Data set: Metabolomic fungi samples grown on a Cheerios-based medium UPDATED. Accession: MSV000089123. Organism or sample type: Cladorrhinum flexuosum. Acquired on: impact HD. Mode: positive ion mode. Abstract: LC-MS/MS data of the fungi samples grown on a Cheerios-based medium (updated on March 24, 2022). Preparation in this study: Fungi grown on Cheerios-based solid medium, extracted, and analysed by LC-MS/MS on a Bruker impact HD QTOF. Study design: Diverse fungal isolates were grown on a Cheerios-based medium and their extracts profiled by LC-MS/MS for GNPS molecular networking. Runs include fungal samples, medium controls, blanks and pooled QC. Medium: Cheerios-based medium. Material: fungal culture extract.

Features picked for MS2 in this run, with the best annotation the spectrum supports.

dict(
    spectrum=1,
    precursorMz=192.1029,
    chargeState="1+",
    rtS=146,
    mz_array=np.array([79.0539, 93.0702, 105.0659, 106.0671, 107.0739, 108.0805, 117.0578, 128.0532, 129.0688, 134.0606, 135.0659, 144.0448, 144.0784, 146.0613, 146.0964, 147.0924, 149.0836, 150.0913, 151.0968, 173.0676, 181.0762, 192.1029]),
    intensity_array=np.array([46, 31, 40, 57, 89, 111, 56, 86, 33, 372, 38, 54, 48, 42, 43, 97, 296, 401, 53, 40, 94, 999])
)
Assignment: The ion is C11H14NO2+. Confidence 1.00.
Assigned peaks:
  79.0539 = C6H7+
  93.0702 = C7H9+
  107.0739 = C7H9N+•
  108.0805 = C7H10N+
  117.0578 = C8H7N+•
  134.0606 = C8H8NO+
  144.0448 = C9H6NO+
  146.0613 = C9H8NO+
  146.0964 = C10H12N+
  149.0836 = C9H11NO+•
  150.0913 = C9H12NO+
  192.1029 = precursor

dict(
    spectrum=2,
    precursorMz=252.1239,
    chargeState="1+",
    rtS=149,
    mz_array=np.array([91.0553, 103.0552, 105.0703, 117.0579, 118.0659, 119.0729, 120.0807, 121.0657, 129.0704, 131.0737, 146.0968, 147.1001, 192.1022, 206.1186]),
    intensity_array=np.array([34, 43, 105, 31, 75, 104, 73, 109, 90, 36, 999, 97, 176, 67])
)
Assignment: Ion C13H18NO4+, likely [M+H]+ of C13H17NO4; structure open. Confidence 1.00.
Possible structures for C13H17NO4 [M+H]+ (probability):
  1-methyl hydrogen 3-phenyl-2(s),2'(s)-iminodipropionate, COC(=O)C(Cc1ccccc1)NC(C)C(=O)O, p=0.24
  something else, p=0.76
Assigned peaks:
  103.0552 = C8H7+
  105.0703 = C8H9+
  118.0659 = C8H8N+
  119.0729 = C8H9N+•
  120.0807 = C8H10N+
  121.0657 = C8H9O+
  129.0704 = C10H9+
  146.0968 = C10H12N+
  192.1022 = C11H14NO2+
  206.1186 = C12H16NO2+

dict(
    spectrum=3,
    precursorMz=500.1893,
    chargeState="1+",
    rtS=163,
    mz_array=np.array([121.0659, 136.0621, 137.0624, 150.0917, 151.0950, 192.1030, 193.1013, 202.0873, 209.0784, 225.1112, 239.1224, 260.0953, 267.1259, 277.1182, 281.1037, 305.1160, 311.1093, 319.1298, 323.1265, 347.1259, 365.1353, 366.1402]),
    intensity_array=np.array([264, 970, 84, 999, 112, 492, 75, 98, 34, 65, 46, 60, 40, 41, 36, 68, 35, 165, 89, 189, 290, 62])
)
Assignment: Ion C22H26N7O7+, likely [M+H]+ of C22H25N7O7; structure open. Confidence 0.98.
Possible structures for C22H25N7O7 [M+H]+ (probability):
  COc1ccc(CC(NC(C)=O)C(=O)NC2C(C(=O)O)OC(n3cnc4c(N)ncnc43)C2O)cc1 (in silico), p=0.18
  something else, p=0.82
Assigned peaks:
  121.0659 = C8H9O+
  136.0621 = C5H6N5+
  150.0917 = C9H12NO+
  192.1030 = C11H14NO2+
  193.1013 = C15H13+
  202.0873 = C12H12NO2+
  225.1112 = C8H13N6O2+
  267.1259 = C15H15N4O+
  305.1160 = C16H13N6O+
  319.1298 = C16H19N2O5+
  323.1265 = C16H15N6O2+
  365.1353 = C17H21N2O7+

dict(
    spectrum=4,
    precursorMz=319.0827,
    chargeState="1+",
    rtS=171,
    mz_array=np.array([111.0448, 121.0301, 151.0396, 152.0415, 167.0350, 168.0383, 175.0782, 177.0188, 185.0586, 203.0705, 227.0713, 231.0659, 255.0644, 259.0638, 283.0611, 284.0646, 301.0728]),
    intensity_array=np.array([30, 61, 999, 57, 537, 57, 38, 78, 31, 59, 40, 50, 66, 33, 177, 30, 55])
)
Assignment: Ion C16H15O7+, likely [M+H]+ of C16H14O7; structure open. Confidence 0.99.
Possible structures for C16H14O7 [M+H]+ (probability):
  Octoketide 4b, Cc1cc(O)cc2c1C(=O)CC(O)(Cc1cc(=O)cc(O)o1)O2, p=0.29
  Cc1cc(O)cc(O)c1C(=O)Cc1cc(O)cc(O)c1C(=O)O (in silico), p=0.07
  something else, p=0.64
Assigned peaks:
  151.0396 = C8H7O3+
  167.0350 = C8H7O4+
  177.0188 = C9H5O4+
  203.0705 = C12H11O3+
  231.0659 = C13H11O4+
  283.0611 = C16H11O5+
  301.0728 = C16H13O6+

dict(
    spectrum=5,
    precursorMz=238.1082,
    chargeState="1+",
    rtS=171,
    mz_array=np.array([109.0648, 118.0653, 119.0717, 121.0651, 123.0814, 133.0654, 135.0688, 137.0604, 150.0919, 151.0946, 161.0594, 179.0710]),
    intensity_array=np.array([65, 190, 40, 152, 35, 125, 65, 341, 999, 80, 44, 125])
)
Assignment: Ion C12H16NO4+, likely [M+H]+ of C12H15NO4; structure open. Class: Carboxylic acids and derivatives. Confidence 0.99.
Possible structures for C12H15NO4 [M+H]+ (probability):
  N-Acetyl-O-methyltyrosine, COc1ccc(CC(NC(C)=O)C(=O)O)cc1, p=0.30
  something else, p=0.70
Assigned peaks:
  109.0648 = C7H9O+
  118.0653 = C8H8N+
  121.0651 = C8H9O+
  133.0654 = C9H9O+
  150.0919 = C9H12NO+
  161.0594 = C10H9O2+
  179.0710 = C10H11O3+

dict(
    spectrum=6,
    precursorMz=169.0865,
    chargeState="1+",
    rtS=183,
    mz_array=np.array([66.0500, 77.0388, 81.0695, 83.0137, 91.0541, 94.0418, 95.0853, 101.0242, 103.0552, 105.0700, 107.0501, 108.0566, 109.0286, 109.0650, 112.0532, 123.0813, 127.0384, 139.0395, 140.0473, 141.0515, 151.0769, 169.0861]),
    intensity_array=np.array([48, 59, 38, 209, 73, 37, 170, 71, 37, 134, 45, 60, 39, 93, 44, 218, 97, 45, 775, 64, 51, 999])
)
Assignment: Ion C9H13O3+, likely [M+H]+ of C9H12O3; structure open. Confidence 0.98.
Possible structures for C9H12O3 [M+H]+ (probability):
  Germicidin H, CCCc1cc(O)c(C)c(=O)o1, p=0.17
  3-hydroxy-2-methyl-6-propylpyran-4-one, CCCc1cc(=O)c(O)c(C)o1, p=0.10
  4-hydroxy-5-methyl-3-propylpyran-2-one, CCCc1c(O)c(C)coc1=O, p=0.06
  something else, p=0.67
Assigned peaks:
  77.0388 = C6H5+
  81.0695 = C6H9+
  83.0137 = C4H3O2+
  91.0541 = C7H7+
  95.0853 = C7H11+
  101.0242 = C4H5O3+
  103.0552 = C8H7+
  105.0700 = C8H9+
  107.0501 = C7H7O+
  109.0286 = C6H5O2+
  109.0650 = C7H9O+
  139.0395 = C7H7O3+
  140.0473 = C7H8O3+•
  151.0769 = C9H11O2+
  169.0861 = precursor

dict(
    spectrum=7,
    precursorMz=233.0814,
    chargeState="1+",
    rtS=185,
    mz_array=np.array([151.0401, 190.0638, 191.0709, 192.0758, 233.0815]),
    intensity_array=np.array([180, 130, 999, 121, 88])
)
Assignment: Ion C13H13O4+, likely [M+H]+ of C13H12O4; structure open. Class: Benzopyrans. Confidence 1.00.
Possible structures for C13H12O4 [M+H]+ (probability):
  Aloesone, CC(=O)Cc1cc(=O)c2c(C)cc(O)cc2o1, p=0.22
  2-acetonyl-5-hydroxy-7-methyl chromone, CC(=O)Cc1cc(=O)c2c(O)cc(C)cc2o1, p=0.06
  something else, p=0.72
Assigned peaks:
  151.0401 = C8H7O3+
  190.0638 = C11H10O3+•
  191.0709 = C11H11O3+
  233.0815 = precursor

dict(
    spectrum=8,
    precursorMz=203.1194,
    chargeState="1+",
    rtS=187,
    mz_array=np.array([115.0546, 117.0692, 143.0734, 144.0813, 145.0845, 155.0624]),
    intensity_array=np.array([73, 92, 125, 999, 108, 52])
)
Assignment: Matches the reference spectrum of N-Acetyltryptamine. Formula C12H14N2O, ion [M+H]+, structure CC(=O)NCCc1c[nH]c2ccccc12.
Assigned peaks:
  115.0546 = C9H7+
  143.0734 = C10H9N+•
  144.0813 = C10H10N+

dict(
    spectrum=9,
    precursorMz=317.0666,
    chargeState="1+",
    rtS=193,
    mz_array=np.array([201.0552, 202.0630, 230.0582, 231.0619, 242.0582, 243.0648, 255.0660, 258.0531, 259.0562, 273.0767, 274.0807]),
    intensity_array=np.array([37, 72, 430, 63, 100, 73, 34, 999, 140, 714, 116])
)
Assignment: The ion is C16H13O7+. Confidence 1.00.
Assigned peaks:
  230.0582 = C13H10O4+•
  258.0531 = C14H10O5+•
  273.0767 = C15H13O5+

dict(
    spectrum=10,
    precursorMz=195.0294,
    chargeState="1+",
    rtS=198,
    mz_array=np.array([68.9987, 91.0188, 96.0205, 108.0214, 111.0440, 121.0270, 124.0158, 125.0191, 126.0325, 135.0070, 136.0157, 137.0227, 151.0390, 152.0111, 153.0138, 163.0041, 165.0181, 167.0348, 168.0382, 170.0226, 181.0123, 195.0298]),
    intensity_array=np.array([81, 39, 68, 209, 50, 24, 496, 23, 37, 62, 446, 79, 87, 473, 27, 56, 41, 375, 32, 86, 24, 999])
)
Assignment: The ion is C9H7O5+. Confidence 0.99.
Assigned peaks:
  96.0205 = C5H4O2+•
  108.0214 = C6H4O2+•
  111.0440 = C6H7O2+
  124.0158 = C6H4O3+•
  136.0157 = C7H4O3+•
  151.0390 = C8H7O3+
  152.0111 = C7H4O4+•
  165.0181 = C8H5O4+
  167.0348 = C8H7O4+
  195.0298 = precursor

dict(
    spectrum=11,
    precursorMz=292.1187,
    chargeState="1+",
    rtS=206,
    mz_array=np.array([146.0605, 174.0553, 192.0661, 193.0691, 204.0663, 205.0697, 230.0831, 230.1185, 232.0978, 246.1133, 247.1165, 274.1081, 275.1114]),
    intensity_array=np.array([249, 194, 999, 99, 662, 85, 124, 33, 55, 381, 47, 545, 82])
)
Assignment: Ion C15H18NO5+, likely [M+H]+ of C15H17NO5; structure open. Confidence 0.96.
Assigned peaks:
  146.0605 = C9H8NO+
  174.0553 = C10H8NO2+
  192.0661 = C10H10NO3+
  204.0663 = C11H10NO3+
  230.0831 = C13H12NO3+
  232.0978 = C13H14NO3+
  246.1133 = C14H16NO3+
  274.1081 = C15H16NO4+

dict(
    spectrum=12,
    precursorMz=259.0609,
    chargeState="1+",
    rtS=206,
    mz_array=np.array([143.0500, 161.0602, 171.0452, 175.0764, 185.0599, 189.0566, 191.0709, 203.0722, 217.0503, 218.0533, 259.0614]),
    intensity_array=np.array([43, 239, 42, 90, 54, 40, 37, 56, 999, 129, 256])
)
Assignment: The ion is C14H11O5+. Confidence 1.00.
Assigned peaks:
  143.0500 = C10H7O+
  161.0602 = C10H9O2+
  171.0452 = C11H7O2+
  175.0764 = C11H11O2+
  185.0599 = C12H9O2+
  217.0503 = C12H9O4+
  259.0614 = precursor

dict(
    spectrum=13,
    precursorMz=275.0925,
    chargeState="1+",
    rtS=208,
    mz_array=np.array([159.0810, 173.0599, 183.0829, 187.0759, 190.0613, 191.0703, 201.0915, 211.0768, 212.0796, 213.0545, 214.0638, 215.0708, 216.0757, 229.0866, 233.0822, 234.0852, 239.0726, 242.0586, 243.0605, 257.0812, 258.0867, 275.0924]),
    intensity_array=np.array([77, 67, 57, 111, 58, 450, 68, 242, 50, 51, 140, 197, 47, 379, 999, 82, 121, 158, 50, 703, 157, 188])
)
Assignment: Ion C15H15O5+, likely [M+H]+ of C15H14O5; structure open. Confidence 0.96.
Possible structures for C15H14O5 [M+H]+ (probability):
  atrochrysone, CC1(O)CC(=O)c2c(cc3cc(O)cc(O)c3c2O)C1, p=0.08
  3,6,9-trihydroxy-3,7-dimethyl-2H-benzo[f]chromen-1-one, Cc1cc(O)cc2c3c(cc(O)c12)OC(C)(O)CC3=O, p=0.07
  something else, p=0.85
Assigned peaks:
  159.0810 = C11H11O+
  173.0599 = C11H9O2+
  187.0759 = C12H11O2+
  191.0703 = C11H11O3+
  201.0915 = C13H13O2+
  211.0768 = C14H11O2+
  213.0545 = C13H9O3+
  214.0638 = C13H10O3+•
  215.0708 = C13H11O3+
  229.0866 = C14H13O3+
  233.0822 = C13H13O4+
  242.0586 = C14H10O4+•
  257.0812 = C15H13O4+
  275.0924 = precursor

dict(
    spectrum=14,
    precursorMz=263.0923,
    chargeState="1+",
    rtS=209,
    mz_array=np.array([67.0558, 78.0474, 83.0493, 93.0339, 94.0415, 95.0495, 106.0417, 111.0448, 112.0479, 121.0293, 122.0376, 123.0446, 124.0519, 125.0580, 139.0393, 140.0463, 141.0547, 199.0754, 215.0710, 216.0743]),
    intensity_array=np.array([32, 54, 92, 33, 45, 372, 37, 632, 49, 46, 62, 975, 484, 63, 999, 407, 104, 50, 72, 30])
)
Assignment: Ion C14H15O5+, likely [M+H]+ of C14H14O5; structure open. Class: Benzene and substituted derivatives. Confidence 1.00.
Assigned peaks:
  83.0493 = C5H7O+
  95.0495 = C6H7O+
  111.0448 = C6H7O2+
  121.0293 = C7H5O2+
  124.0519 = C7H8O2+•
  139.0393 = C7H7O3+
  141.0547 = C7H9O3+
  199.0754 = C13H11O2+
  215.0710 = C13H11O3+

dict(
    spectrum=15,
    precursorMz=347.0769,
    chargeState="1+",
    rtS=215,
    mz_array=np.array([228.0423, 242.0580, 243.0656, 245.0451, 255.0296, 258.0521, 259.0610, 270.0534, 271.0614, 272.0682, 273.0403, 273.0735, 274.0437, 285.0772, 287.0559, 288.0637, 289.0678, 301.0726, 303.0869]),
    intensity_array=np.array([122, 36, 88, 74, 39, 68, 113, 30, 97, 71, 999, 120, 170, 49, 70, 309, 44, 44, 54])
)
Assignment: Ion C17H15O8+, likely [M+H]+ of C17H14O8; structure open. Confidence 0.95.
Possible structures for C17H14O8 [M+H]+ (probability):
  COC(=O)C1=CC(=O)C=C(OC)C12OC(=O)c1c(O)cc(C)cc1O2, p=0.14
  something else, p=0.86
Assigned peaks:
  228.0423 = C13H8O4+•
  243.0656 = C14H11O4+
  245.0451 = C13H9O5+
  259.0610 = C14H11O5+
  271.0614 = C15H11O5+
  273.0403 = C14H9O6+
  285.0772 = C16H13O5+
  287.0559 = C15H11O6+
  288.0637 = C15H12O6+•
  301.0726 = C16H13O6+
  303.0869 = C16H15O6+

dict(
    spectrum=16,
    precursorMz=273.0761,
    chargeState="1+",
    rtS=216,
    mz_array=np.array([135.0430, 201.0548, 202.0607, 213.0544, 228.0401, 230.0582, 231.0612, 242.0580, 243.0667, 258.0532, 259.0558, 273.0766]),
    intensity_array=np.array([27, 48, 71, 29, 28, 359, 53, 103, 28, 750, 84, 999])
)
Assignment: The ion is C15H13O5+. Possibly formed in the source. Confidence 1.00.
Assigned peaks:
  201.0548 = C12H9O3+
  230.0582 = C13H10O4+•
  242.0580 = C14H10O4+•
  258.0532 = C14H10O5+•
  273.0766 = precursor

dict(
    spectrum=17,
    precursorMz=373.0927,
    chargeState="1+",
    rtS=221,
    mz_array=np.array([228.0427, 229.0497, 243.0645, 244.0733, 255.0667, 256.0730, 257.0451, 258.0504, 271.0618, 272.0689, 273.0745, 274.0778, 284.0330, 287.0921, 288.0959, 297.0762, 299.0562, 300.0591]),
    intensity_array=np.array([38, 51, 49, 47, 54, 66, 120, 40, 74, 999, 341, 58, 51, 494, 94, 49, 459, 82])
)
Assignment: Ion C19H17O8+, likely [M+H]+ of C19H16O8; structure open. Confidence 0.96.
Possible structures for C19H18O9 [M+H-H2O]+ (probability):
  COC(=O)c1cc(O)cc(OC)c1Oc1cc(C)cc(OC(C)=O)c1C(=O)O, p=0.18
  something else, p=0.82
Assigned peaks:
  229.0497 = C13H9O4+
  255.0667 = C15H11O4+
  257.0451 = C14H9O5+
  271.0618 = C15H11O5+
  272.0689 = C15H12O5+•
  287.0921 = C16H15O5+
  297.0762 = C17H13O5+
  299.0562 = C16H11O6+

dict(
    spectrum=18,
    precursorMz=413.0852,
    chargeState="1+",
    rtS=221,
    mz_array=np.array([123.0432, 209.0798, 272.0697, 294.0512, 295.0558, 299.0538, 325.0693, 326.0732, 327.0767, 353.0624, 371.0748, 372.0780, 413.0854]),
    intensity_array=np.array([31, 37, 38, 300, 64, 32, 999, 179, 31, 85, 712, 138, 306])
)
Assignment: Ion C19H18NaO9+, likely [M+Na]+ of C19H18O9; structure open. Confidence 0.99.
Possible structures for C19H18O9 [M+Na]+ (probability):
  COC(=O)c1cc(O)cc(OC)c1Oc1cc(C)cc(OC(C)=O)c1C(=O)O, p=0.11
  COC(=O)c1cc(OC)cc(O)c1Oc1cc(C)cc(OC(C)=O)c1C(=O)O (in silico), p=0.04
  something else, p=0.85
Assigned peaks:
  294.0512 = C15H11NaO5+•
  325.0693 = C16H14NaO6+
  371.0748 = C17H16NaO8+
  413.0854 = precursor

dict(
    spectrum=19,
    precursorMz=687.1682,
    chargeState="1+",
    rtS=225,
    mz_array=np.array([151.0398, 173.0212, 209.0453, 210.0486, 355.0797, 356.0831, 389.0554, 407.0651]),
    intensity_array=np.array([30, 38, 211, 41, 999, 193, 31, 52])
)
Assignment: The ion is C34H32NaO14+. Confidence 0.98.
Assigned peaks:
  209.0453 = C10H9O5+
  355.0797 = C17H16NaO7+

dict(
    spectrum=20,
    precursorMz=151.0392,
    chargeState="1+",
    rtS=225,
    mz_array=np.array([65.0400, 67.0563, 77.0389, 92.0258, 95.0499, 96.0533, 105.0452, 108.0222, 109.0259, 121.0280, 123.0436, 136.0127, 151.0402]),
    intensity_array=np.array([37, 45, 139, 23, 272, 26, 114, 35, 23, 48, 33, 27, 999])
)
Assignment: The ion is C8H7O3+. Possibly formed in the source. Confidence 1.00.
Assigned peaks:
  77.0389 = C6H5+
  95.0499 = C6H7O+
  121.0280 = C7H5O2+
  151.0402 = precursor

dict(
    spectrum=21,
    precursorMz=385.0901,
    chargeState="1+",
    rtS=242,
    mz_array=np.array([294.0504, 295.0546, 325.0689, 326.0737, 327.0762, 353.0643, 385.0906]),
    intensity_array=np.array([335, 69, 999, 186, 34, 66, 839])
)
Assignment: [M+Na]+, C18H18O8, COC(=O)c1cc(O)cc(OC)c1Oc1cc(C)cc(O)c1C(=O)OC, methyl asterrate [level 2] Isomers are not excluded.
Assigned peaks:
  294.0504 = C15H11NaO5+•
  325.0689 = C16H14NaO6+
  353.0643 = C17H14NaO7+
  385.0906 = precursor

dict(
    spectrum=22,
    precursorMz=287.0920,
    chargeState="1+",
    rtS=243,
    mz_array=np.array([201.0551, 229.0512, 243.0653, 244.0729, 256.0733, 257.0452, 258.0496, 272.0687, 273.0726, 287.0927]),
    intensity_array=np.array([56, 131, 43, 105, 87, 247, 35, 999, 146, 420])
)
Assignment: The ion is C16H15O5+. Confidence 1.00.
Assigned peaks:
  201.0551 = C12H9O3+
  229.0512 = C13H9O4+
  243.0653 = C14H11O4+
  244.0729 = C14H12O4+•
  257.0452 = C14H9O5+
  272.0687 = C15H12O5+•
  287.0927 = precursor

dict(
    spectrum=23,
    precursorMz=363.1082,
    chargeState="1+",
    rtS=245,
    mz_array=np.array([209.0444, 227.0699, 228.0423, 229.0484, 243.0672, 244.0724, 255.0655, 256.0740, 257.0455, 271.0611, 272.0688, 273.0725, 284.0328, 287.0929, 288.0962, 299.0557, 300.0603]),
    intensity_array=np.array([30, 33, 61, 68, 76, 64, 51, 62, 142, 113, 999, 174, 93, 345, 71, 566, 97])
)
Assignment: Putatively methyl asterrate (C18H18O8, [M+H]+): COC(=O)c1cc(O)cc(OC)c1Oc1cc(C)cc(O)c1C(=O)OC.
Assigned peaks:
  255.0655 = C15H11O4+
  257.0455 = C14H9O5+
  271.0611 = C15H11O5+
  272.0688 = C15H12O5+•
  287.0929 = C16H15O5+
  299.0557 = C16H11O6+

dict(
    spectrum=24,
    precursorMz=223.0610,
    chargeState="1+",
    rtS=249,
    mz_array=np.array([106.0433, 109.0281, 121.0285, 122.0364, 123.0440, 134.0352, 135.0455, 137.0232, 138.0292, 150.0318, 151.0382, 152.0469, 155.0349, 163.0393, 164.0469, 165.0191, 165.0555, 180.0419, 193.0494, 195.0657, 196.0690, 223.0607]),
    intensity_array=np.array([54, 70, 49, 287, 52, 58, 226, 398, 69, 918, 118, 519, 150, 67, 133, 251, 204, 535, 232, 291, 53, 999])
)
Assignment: The ion is C11H11O5+. Confidence 1.00.
Assigned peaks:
  109.0281 = C6H5O2+
  121.0285 = C7H5O2+
  122.0364 = C7H6O2+•
  135.0455 = C8H7O2+
  137.0232 = C7H5O3+
  150.0318 = C8H6O3+•
  152.0469 = C8H8O3+•
  155.0349 = C7H7O4+
  163.0393 = C9H7O3+
  164.0469 = C9H8O3+•
  165.0191 = C8H5O4+
  165.0555 = C9H9O3+
  180.0419 = C9H8O4+•
  193.0494 = C10H9O4+
  195.0657 = C10H11O4+
  223.0607 = precursor

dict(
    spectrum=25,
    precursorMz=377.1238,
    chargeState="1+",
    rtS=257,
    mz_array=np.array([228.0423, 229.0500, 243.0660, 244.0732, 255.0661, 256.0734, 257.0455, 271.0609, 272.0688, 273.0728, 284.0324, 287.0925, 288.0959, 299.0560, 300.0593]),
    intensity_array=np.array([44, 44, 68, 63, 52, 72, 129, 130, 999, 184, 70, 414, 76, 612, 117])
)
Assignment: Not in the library, but it fragments like methyl asterrate (COC(=O)c1cc(O)cc(OC)c1Oc1cc(C)cc(O)c1C(=O)OC) offset by +14.0157 = +CH2. That gives C19H20O8 ([M+H]+). Reads as one more CH2 (methylated form or homolog). The link is tentative.
Assigned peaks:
  229.0500 = C13H9O4+
  243.0660 = C14H11O4+
  255.0661 = C15H11O4+
  257.0455 = C14H9O5+
  271.0609 = C15H11O5+
  272.0688 = C15H12O5+•
  287.0925 = C16H15O5+
  299.0560 = C16H11O6+
